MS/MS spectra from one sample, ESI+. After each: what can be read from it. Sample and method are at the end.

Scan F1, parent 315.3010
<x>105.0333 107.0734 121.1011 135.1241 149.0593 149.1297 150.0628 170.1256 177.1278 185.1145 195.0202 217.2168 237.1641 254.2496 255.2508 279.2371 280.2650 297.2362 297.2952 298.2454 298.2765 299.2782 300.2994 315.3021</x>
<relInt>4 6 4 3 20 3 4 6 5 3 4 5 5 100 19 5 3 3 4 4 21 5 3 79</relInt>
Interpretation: Ion C18H39N2O2+, likely [M+H]+ of C18H38N2O2; structure open. Estimated probability 0.93. tR 314 s.
Chance of each structure for C18H38N2O2 [M+H]+: N-[2-(2-hydroxyethylamino)ethyl]tetradecanamide, CCCCCCCCCCCCCC(=O)NCCNCCO 30% | N-(2-aminoethyl)-N-(2-hydroxyethyl)tetradecanamide, CCCCCCCCCCCCCC(=O)N(CCN)CCO 7% | something else 63%
Annotated peaks: 121.1011 C9H13+ | 217.2168 C13H29O2+ loss of C5H10N2 | 254.2496 C16H32NO+ loss of C2H7NO | 298.2765 C18H36NO2+ loss of NH3 | 315.3021 C18H39N2O2+ precursor

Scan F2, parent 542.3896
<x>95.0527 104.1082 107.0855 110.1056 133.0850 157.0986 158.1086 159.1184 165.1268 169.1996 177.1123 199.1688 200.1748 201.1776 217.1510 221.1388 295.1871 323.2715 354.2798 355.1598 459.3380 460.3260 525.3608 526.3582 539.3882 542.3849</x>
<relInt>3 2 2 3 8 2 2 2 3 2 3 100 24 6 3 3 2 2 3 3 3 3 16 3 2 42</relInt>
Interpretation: Ion C26H56NO10+, likely [M+NH4]+ of C26H52O10; structure open. Likely class: Fatty Acyls. Estimated probability 0.94. tR 342 s.
Chance of each structure for C26H52O10 [M+NH4]+: CCCCCCCCCC(=O)OCCOCCOCCOCCOCCOCCOCCOCCO 46% | something else 54%
Annotated peaks: 133.0850 C6H13O3+ | 199.1688 C12H23O2+ | 525.3608 C26H53O10+ loss of NH3

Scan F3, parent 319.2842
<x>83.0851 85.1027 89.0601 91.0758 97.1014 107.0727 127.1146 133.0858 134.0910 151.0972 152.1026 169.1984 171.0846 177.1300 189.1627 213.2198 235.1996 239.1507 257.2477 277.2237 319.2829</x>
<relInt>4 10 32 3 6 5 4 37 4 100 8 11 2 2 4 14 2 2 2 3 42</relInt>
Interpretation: The ion is C18H39O4+. Likely class: Organooxygen compounds. Estimated probability 0.99. tR 352 s.
Annotated peaks: 83.0851 C6H11+ | 85.1027 C6H13+ | 97.1014 C7H13+ | 151.0972 C6H15O4+ | 319.2829 C18H39O4+ precursor

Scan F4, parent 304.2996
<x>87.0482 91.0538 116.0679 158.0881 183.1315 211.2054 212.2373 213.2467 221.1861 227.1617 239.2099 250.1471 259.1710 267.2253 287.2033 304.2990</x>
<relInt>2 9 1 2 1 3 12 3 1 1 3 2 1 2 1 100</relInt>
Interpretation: The ion is C21H38N+. Likely class: Benzene and substituted derivatives. Estimated probability 1.00. tR 354 s.
Annotated peaks: 91.0538 C7H7+ | 212.2373 C14H30N+ loss of C7H8 | 304.2990 C21H38N+ precursor

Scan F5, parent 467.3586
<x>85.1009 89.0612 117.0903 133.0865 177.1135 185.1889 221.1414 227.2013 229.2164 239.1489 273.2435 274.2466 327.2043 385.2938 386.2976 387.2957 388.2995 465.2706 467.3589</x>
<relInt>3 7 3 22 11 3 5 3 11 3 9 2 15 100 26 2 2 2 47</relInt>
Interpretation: Ion C24H51O8+, likely [M+H]+ of C24H50O8; structure open. Likely class: Organooxygen compounds. Estimated probability 0.93. tR 359 s.
Chance of each structure for C24H50O8 [M+H]+: CCCCCCCCCCOCCOCCOCCOCCOCCOCCOCCO 48% | CC(C)CCCCCCCOCCOCCOCCOCCOCCOCCOCCO 5% | something else 47%
Annotated peaks: 89.0612 C4H9O2+ | 133.0865 C6H13O3+ | 177.1135 C8H17O4+ | 229.2164 C14H29O2+ | 273.2435 C16H33O3+ | 327.2043 C14H31O8+ | 385.2938 C22H41O5+ loss of C2H10O3 | 467.3589 C24H51O8+ precursor

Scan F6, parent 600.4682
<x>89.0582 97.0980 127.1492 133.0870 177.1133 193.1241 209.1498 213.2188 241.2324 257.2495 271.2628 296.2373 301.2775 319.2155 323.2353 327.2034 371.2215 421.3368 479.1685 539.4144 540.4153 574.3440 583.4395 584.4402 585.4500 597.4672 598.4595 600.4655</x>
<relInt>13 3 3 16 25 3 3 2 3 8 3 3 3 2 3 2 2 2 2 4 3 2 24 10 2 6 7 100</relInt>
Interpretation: The ion is C30H66NO10+. Estimated probability 0.99. tR 399 s.
Annotated peaks: 127.1492 C9H19+ | 133.0870 C6H13O3+ | 177.1133 C8H17O4+ | 193.1241 C12H17O2+ | 257.2495 C16H33O2+ | 271.2628 C17H35O2+ | 296.2373 C21H30N+ | 323.2353 C23H31O+ | 327.2034 C14H31O8+ | 539.4144 C28H59O9+ loss of C2H7NO | 540.4153 C27H58NO9+ loss of C3H8O | 583.4395 C30H63O10+ loss of NH3

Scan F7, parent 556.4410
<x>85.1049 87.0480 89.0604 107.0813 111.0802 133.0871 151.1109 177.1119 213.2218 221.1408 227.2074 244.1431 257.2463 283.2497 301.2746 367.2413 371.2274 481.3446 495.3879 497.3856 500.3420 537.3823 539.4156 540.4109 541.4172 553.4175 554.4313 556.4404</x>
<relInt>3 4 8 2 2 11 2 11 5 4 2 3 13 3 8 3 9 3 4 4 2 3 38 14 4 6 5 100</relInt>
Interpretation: The ion is C28H62NO9+. Estimated probability 1.00. tR 401 s.
Annotated peaks: 89.0604 C4H9O2+ | 111.0802 C7H11O+ | 133.0871 C6H13O3+ | 151.1109 C10H15O+ | 177.1119 C8H17O4+ | 213.2218 C14H29O+ | 221.1408 C10H21O5+ | 257.2463 C16H33O2+ | 301.2746 C18H37O3+ | 371.2274 C16H35O9+ | 495.3879 C26H55O8+ loss of C2H7NO | 539.4156 C28H59O9+ loss of NH3 | 540.4109 C27H58NO9+ loss of CH4 | 556.4404 C28H62NO9+ precursor

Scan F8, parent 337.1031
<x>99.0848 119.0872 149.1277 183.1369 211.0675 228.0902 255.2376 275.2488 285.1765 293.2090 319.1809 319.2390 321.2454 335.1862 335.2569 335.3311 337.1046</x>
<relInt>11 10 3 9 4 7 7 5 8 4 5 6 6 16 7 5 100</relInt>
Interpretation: No annotation. tR 413 s.

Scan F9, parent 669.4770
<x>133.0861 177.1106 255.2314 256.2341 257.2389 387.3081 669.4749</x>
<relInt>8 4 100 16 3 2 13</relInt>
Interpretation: The ion is C34H69O12+. Likely class: Fatty Acyls. Estimated probability 0.99. tR 418 s.
Annotated peaks: 133.0861 C6H13O3+ | 255.2314 C16H31O2+ | 669.4749 C34H69O12+ precursor

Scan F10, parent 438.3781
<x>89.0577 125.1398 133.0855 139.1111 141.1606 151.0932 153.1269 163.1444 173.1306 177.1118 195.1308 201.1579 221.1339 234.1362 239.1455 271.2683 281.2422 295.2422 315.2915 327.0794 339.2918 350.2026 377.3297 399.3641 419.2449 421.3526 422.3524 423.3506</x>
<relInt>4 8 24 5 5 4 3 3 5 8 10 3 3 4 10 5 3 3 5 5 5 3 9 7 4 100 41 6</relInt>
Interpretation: The ion is C23H52NO6+. Likely class: Organooxygen compounds. Estimated probability 0.99. tR 425 s.
Annotated peaks: 139.1111 C9H15O+ | 339.2918 C21H39O3+ loss of C2H13NO3 | 377.3297 C21H45O5+ loss of C2H7NO | 421.3526 C23H49O6+ loss of NH3 | 422.3524 C22H48NO6+ loss of CH4

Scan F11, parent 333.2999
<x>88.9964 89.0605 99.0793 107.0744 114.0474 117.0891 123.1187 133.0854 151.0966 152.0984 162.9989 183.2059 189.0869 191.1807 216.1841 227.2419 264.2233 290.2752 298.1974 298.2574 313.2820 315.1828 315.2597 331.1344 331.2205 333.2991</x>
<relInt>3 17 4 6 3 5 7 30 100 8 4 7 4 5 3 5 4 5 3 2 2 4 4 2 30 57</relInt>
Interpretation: Ion C19H41O4+, likely [M+H]+ of C19H40O4; structure open. Likely class: Organooxygen compounds. Estimated probability 0.94. tR 425 s.
Chance of each structure for C19H40O4 [M+H]+: 2-[2-(2-tridecoxyethoxy)ethoxy]ethanol, CCCCCCCCCCCCCOCCOCCOCCO 50% | 2-[2-[2-(11-methyldodecoxy)ethoxy]ethoxy]ethanol, CC(C)CCCCCCCCCCOCCOCCOCCO 3% | something else 47%
Annotated peaks: 151.0966 C6H15O4+ | 333.2991 C19H41O4+ precursor

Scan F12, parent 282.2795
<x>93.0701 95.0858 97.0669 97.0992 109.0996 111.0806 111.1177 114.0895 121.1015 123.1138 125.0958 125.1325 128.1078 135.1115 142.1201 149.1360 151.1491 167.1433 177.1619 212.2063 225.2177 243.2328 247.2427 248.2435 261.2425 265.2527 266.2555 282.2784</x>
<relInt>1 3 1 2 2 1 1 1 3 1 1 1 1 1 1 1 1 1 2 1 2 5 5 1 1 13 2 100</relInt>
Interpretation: The ion is C18H36NO+. Estimated probability 1.00. tR 437 s.
Annotated peaks: 93.0701 C7H9+ | 95.0858 C7H11+ | 111.0806 C7H11O+ | 111.1177 C8H15+ | 121.1015 C9H13+ | 125.0958 C8H13O+ | 125.1325 C9H17+ | 128.1078 C7H14NO+ | 151.1491 C11H19+ | 167.1433 C11H19O+ | 247.2427 C18H31+ loss of H2O + NH3 | 265.2527 C18H33O+ loss of NH3 | 282.2784 C18H36NO+ precursor

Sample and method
Organism or sample type: Homo sapiens
MS platform: maXis
Preparation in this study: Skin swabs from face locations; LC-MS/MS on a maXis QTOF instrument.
Material: facial skin swab
Treatment: Colgate facial cleanser
Time: day 1, 8 hours after first use
Dataset: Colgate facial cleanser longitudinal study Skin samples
